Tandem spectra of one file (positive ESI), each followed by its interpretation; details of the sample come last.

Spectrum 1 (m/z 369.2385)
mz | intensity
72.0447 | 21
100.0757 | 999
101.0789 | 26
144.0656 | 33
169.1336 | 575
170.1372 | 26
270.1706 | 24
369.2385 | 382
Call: Ion formula probably C19H33N2O5+. (p = 0.90). Elutes at 173 s.

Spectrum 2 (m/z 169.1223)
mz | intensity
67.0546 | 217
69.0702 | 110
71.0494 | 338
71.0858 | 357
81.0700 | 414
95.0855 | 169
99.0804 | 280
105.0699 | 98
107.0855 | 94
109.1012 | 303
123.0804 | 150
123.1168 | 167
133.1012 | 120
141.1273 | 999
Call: Ion formula C10H17O2+; adduct and structure open. (p = 1.00). Elutes at 173 s.

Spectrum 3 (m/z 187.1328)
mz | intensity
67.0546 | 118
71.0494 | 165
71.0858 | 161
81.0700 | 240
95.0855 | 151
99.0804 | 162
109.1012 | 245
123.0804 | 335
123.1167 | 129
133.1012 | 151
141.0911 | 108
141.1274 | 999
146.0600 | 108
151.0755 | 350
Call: Likely formula C10H18O3 ([M+H]+, ion C10H19O3+). (p = 0.96). Elutes at 174 s.
Possible structures for C10H18O3 [M+H]+ (probability): 5-Oxodecanoic acid, CCCCCC(=O)CCCC(=O)O: 0.11; other: 0.89

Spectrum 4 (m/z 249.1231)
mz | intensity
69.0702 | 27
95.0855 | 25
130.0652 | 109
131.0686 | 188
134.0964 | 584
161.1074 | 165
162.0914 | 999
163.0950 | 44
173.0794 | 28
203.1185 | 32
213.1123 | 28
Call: Ion formula C13H17N2O3+; adduct and structure open. (p = 0.98). Elutes at 178 s.

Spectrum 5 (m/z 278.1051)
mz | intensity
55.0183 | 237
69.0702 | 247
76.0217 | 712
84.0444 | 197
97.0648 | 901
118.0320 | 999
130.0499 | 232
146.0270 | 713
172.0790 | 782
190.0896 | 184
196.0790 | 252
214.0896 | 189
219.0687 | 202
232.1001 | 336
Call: Likely formula C11H19NO5S ([M+H]+, ion C11H20NO5S+). Class: Carboxylic acids and derivatives. (p = 1.00). Elutes at 174 s.
Possible structures for C11H19NO5S [M+H]+ (probability): 6-(2-acetamido-2-carboxyethyl)sulfanylhexanoic acid, CC(=O)NC(CSCCCCCC(=O)O)C(=O)O: 0.12; CCCC(CC(=O)O)SCC(NC(C)=O)C(=O)O (in silico): 0.12; other: 0.76

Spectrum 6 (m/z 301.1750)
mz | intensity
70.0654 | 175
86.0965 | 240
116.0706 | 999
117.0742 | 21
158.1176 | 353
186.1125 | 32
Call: Likely formula C14H24N2O5 ([M+H]+, ion C14H25N2O5+). Class: Carboxylic acids and derivatives. (p = 1.00). Elutes at 177 s.
Possible structures for C14H24N2O5 [M+H]+ (probability): CCC(C)C(NC(=O)C(C)O)C(=O)N1CCCC1C(=O)O (in silico): 0.14; other: 0.86

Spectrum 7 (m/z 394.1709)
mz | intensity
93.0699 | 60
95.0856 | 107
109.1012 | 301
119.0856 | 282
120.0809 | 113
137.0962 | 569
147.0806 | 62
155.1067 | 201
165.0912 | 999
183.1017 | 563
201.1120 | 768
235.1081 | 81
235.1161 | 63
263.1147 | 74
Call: Likely formula C16H24O10 ([M+NH4]+, ion C16H28NO10+). (p = 0.97). Elutes at 176 s.

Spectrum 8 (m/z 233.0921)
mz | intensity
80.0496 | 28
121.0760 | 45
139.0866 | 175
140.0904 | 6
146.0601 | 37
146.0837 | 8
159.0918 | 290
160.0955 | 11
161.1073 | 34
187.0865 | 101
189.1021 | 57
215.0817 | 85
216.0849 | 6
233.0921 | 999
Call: Likely formula C12H12N2O3 ([M+H]+, ion C12H13N2O3+). (p = 0.82). Elutes at 177 s.

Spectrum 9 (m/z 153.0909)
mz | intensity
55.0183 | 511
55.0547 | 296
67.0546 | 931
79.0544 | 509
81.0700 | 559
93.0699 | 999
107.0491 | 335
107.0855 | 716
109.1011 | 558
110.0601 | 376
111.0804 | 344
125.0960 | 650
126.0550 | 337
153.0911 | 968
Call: Ion formula C9H13O2+; adduct and structure open. (p = 1.00). Elutes at 178 s.

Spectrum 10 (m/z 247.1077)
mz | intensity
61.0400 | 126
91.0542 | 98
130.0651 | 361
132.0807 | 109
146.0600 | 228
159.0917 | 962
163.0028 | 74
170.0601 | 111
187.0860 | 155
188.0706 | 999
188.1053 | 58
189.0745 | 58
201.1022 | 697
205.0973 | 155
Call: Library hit: N-Acetyltryptophan; C13H14N2O3; [M+H]+; c12ccccc1[nH]cc2CC(NC(C)=O)C(=O)O. Class: Organic acids and derivatives / Carboxylic acids and derivatives. Elutes at 175 s.

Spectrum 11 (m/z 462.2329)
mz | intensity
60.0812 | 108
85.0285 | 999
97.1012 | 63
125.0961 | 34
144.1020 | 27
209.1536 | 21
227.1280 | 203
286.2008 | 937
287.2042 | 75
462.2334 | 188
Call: Ion formula C21H36NO10+; adduct and structure open. Class: Fatty Acyls. (p = 0.99). Elutes at 178 s.

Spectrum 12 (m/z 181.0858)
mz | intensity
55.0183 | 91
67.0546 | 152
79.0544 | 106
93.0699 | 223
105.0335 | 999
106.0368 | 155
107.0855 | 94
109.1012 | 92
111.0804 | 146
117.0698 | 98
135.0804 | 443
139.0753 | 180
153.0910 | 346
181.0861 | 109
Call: Ion formula C10H13O3+; adduct and structure open. (p = 1.00). Elutes at 177 s.

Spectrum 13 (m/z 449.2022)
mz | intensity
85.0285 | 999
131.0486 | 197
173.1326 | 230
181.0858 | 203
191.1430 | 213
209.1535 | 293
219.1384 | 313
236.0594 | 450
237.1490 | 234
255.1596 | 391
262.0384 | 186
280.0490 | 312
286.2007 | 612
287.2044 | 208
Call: Likely formula C20H32O11 ([M+H]+, ion C20H33O11+). (p = 0.91). Elutes at 180 s.

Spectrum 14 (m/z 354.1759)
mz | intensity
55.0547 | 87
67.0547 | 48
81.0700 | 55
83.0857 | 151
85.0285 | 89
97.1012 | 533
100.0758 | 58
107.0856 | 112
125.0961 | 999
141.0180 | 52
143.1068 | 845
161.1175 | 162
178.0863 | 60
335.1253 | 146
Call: Likely formula C14H24O9 ([M+NH4]+, ion C14H28NO9+). (p = 0.98). Elutes at 177 s.

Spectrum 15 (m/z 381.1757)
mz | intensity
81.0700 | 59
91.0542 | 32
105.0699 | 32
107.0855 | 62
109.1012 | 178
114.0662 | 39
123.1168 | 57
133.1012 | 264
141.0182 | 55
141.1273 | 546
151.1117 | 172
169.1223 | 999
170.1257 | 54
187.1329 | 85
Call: Likely formula C16H28O10 ([M+H]+, ion C16H29O10+). (p = 0.98). Elutes at 175 s.

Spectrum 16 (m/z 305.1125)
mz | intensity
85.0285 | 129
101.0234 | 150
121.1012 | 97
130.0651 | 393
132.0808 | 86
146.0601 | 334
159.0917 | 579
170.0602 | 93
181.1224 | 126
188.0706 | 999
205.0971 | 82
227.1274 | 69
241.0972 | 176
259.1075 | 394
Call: [M+H]+ of C15H16N2O5. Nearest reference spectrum 2-(3-carboxypropanoylamino)-3-indol-3-ylpropanoic acid, O=C(O)CCC(O)=NC(Cc1c[nH]c2ccccc12)C(=O)O; the fit is partial, so an isomer is as likely. Class: Organic acids and derivatives > Carboxylic acids and derivatives. Elutes at 176 s.

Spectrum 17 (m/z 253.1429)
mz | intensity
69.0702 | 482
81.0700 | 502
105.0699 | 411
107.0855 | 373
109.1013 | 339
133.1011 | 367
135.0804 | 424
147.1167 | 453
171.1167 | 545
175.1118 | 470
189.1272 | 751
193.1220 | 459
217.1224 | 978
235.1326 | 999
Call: No confident match or formula. Elutes at 180 s.

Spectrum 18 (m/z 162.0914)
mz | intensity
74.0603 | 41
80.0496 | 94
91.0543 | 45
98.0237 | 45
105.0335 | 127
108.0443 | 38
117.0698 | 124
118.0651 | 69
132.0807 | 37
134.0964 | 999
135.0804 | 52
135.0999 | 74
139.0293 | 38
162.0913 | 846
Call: Ion formula C10H12NO+; adduct and structure open. (p = 1.00). Elutes at 178 s.

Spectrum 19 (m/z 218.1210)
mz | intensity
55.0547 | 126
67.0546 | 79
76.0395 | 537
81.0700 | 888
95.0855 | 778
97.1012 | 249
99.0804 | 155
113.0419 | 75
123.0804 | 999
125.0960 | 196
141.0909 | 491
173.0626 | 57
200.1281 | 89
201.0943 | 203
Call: Ion formula probably C10H20NO2S+. (p = 0.68). Elutes at 173 s.

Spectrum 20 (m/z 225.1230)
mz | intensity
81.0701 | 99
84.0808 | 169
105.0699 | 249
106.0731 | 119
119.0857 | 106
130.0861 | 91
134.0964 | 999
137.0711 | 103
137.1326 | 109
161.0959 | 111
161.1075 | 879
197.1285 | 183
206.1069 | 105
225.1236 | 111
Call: Likely formula C11H16N2O3 ([M+H]+, ion C11H17N2O3+). (p = 0.87). Elutes at 179 s.

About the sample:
Source: Homo sapiens
Instrument: Q Exactive
Material: urine
Method: C18 RP-UHPLC, positive mode, Q Exactive
Dataset: IIN - Seed Urine Data
Keywords: Urine, Diabetes, Human
MassIVE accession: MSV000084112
